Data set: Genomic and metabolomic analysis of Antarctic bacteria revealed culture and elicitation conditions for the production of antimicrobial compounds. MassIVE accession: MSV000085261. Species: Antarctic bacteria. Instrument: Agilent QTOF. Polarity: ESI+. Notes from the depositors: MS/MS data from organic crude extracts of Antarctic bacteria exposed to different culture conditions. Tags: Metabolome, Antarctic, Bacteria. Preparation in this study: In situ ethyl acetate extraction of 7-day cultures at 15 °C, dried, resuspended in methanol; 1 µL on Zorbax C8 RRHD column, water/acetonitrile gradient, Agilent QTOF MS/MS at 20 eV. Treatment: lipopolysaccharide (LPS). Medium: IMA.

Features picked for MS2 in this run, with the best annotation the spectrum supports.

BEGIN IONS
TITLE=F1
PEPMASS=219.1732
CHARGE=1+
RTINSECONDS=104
51.024 35 C4H3+
53.038 21 C4H5+
65.038 69 C5H5+
66.046 19
77.038 100 C6H5+
78.043 20
79.053 29 C6H7+
91.054 71 C7H7+
92.059 16
115.054 38 C9H7+
117.069 17 C9H9+
118.056 17
128.060 32
129.070 24
END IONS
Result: Ion formula C15H23O+; adduct and structure open.

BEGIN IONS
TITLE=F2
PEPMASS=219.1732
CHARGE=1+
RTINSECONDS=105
50.017 28
51.020 14
57.035 20 C3H5O+
65.038 53 C5H5+
76.030 27
77.039 100 C6H5+
78.043 16
79.052 18
81.032 21 C5H5O+
89.035 13
91.053 65 C7H7+
115.054 36 C9H7+
127.051 32
128.063 15
END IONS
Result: Ion formula C15H23O+; adduct and structure open.

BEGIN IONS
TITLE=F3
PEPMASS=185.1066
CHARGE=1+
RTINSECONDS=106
51.023 73 C4H3+
53.039 62 C4H5+
54.033 28 C3H4N+
54.040 29
63.022 19 C5H3+
65.038 64 C5H5+
66.046 57
80.048 100 C5H6N+
81.057 34
89.037 30 C7H5+ loss of C5H8N2
90.039 16
107.059 16 C6H7N2+ loss of C6H6
139.055 47 C11H7+ loss of CH6N2
140.052 21
END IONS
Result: Ion C12H13N2+, likely [M+H]+ of C12H12N2; structure open.

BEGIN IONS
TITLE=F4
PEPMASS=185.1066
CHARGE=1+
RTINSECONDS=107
51.023 47 C4H3+
53.038 55 C4H5+
54.044 22
63.022 51 C5H3+
65.039 67 C5H5+
66.045 70
75.022 26
80.048 100 C5H6N+
81.058 36
93.054 22
107.059 21 C6H7N2+ loss of C6H6
113.039 45 C9H5+ loss of C3H8N2
139.054 59 C11H7+ loss of CH6N2
140.049 38 C10H6N+ loss of C2H7N
END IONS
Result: Ion C12H13N2+, likely [M+H]+ of C12H12N2; structure open.

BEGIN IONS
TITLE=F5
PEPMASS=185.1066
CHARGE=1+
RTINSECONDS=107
51.023 53 C4H3+
53.039 43 C4H5+
54.041 8
63.023 39 C5H3+
65.039 42 C5H5+
66.045 25
67.040 11
80.049 100 C5H6N+
81.053 31
89.038 10 C7H5+ loss of C5H8N2
93.058 12
113.036 11
139.055 31 C11H7+ loss of CH6N2
140.053 18
END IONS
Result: Ion C12H13N2+, likely [M+H]+ of C12H12N2; structure open.

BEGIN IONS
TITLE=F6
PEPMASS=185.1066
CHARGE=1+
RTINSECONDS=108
51.023 17 C4H3+
53.038 37 C4H5+
54.041 25
63.023 19 C5H3+
65.025 18
65.038 30 C5H5+
66.046 47
77.039 17 C6H5+
80.049 100 C5H6N+
89.036 12
92.049 15 C6H6N+ loss of C6H7N
113.039 14 C9H5+ loss of C3H8N2
139.053 48 C11H7+ loss of CH6N2
140.054 23
END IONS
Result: Ion C12H13N2+, likely [M+H]+ of C12H12N2; structure open.

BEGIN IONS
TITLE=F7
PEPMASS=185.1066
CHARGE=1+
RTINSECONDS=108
51.023 85 C4H3+
53.038 79 C4H5+
54.033 28 C3H4N+
63.021 38 C5H3+
64.023 33
65.037 76 C5H5+
66.047 67
77.038 29 C6H5+
80.049 100 C5H6N+
89.038 32 C7H5+ loss of C5H8N2
92.048 31 C6H6N+ loss of C6H7N
93.056 29
139.052 34 C11H7+ loss of CH6N2
140.046 28
END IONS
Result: Ion C12H13N2+, likely [M+H]+ of C12H12N2; structure open.

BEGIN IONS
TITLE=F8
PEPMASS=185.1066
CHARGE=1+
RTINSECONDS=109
51.023 17 C4H3+
52.031 13
53.038 66 C4H5+
54.042 22
65.036 19
66.045 27
67.050 16
75.023 24
77.039 46 C6H5+
78.044 13
80.049 100 C5H6N+
81.053 20
139.055 17 C11H7+ loss of CH6N2
140.049 19 C10H6N+ loss of C2H7N
END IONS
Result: Ion C12H13N2+, likely [M+H]+ of C12H12N2; structure open.

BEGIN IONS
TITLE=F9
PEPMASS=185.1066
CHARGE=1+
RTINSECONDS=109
51.023 100 C4H3+
54.033 29 C3H4N+
61.004 28
63.022 86 C5H3+
65.038 21 C5H5+
66.045 49
67.048 20
77.038 56 C6H5+
80.048 63 C5H6N+
92.049 23 C6H6N+ loss of C6H7N
102.044 21
107.059 19 C6H7N2+ loss of C6H6
113.041 18
140.050 45 C10H6N+ loss of C2H7N
END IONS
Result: Ion C12H13N2+, likely [M+H]+ of C12H12N2; structure open.
Ranked candidates for C12H12N2 [M+H]+: 2-N-phenylbenzene-1,2-diamine, Nc1ccccc1Nc1ccccc1: 9% | N-Phenyl-1,4-benzenediamine, Nc1ccc(Nc2ccccc2)cc1: 7% | something else: 84%

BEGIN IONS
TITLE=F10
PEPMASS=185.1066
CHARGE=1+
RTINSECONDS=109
51.023 22 C4H3+
53.038 56 C4H5+
54.033 17 C3H4N+
65.039 21 C5H5+
66.047 14
68.045 14
76.017 15
77.037 19 C6H5+
80.049 100 C5H6N+
89.037 14 C7H5+ loss of C5H8N2
93.060 12
107.062 18
139.052 22 C11H7+ loss of CH6N2
140.056 21
END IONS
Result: Ion C12H13N2+, likely [M+H]+ of C12H12N2; structure open.

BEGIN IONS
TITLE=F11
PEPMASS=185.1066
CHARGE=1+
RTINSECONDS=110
51.022 23 C4H3+
52.025 27
62.015 27
64.031 24
65.038 43 C5H5+
77.039 34 C6H5+
80.048 100 C5H6N+
81.055 22
88.030 55
89.039 24 C7H5+ loss of C5H8N2
90.044 29
92.050 31 C6H6N+ loss of C6H7N
115.053 23 C9H7+ loss of C3H6N2
140.053 31
END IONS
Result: Ion C12H13N2+, likely [M+H]+ of C12H12N2; structure open.

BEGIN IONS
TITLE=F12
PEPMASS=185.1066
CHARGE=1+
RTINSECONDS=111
51.024 29 C4H3+
52.016 14 C3H2N+
53.037 36 C4H5+
54.041 19
63.022 40 C5H3+
65.040 30 C5H5+
77.038 23 C6H5+
80.049 100 C5H6N+
81.053 40
88.031 15
92.036 15
92.049 18 C6H6N+ loss of C6H7N
115.053 20 C9H7+ loss of C3H6N2
139.052 21
END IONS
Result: Ion C12H13N2+, likely [M+H]+ of C12H12N2; structure open.
